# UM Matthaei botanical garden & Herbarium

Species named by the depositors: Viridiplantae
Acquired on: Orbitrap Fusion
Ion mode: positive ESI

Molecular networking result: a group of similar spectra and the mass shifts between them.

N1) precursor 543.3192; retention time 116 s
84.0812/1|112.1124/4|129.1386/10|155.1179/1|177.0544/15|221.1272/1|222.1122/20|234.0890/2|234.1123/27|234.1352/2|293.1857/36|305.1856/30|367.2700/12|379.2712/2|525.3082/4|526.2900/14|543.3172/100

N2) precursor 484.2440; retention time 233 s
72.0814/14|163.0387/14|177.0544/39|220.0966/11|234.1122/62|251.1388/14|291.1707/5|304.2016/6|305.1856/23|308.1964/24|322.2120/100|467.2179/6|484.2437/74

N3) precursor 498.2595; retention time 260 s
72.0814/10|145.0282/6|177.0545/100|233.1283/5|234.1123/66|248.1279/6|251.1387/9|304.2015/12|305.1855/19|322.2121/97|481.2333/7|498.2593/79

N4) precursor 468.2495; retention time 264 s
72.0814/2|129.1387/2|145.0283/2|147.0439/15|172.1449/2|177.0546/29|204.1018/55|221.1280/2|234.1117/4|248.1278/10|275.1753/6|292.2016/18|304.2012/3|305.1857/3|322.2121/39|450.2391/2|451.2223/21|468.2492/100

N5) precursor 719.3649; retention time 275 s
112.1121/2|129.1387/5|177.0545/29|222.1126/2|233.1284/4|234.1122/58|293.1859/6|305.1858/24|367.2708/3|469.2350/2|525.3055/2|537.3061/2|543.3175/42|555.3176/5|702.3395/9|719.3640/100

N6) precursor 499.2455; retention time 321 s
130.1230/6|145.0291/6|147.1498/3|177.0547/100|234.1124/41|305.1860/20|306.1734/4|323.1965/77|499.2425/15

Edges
N3 to N5: +221.1054, +C12H15NO3
N2 to N3: +14.0155, +CH2
N3 to N6: +0.9860, +O -HN
N4 to N3: +30.0100, +CH2O
N3 to N1: +45.0596, +C2H7N

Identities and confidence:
N3: Di-feruloyl-spermidine, C27H35N3O6, [M+H]+, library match (level 2). SMILES COc1cc(C=CC(=O)NCCCCNCCCNC(=O)C=Cc2ccc(O)c(OC)c2)ccc1O. (Benzenoids / Phenols)
N5: Likely formula C39H50N4O9 ([M+H]+, ion C39H51N4O9+).
N2: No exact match. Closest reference: Di-caffeoyl-spermidine, O=C(C=Cc1ccc(O)c(O)c1)NCCCCNCCCNC(=O)C=Cc1ccc(O)c(O)c1 ([M+H]+ 470.2286), shifted by +14.0157 (+CH2). 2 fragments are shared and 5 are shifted. So [M+H]+ of C26H33N3O6. The scaffold is a hypothesis.
N6: Likely formula C27H34N2O7 ([M+H]+, ion C27H35N2O7+). Class: Cinnamic acids and derivatives.
N4: The ion is C26H34N3O5+. Class: Cinnamic acids and derivatives.
N1: Likely formula C29H42N4O6 ([M+H]+, ion C29H43N4O6+).
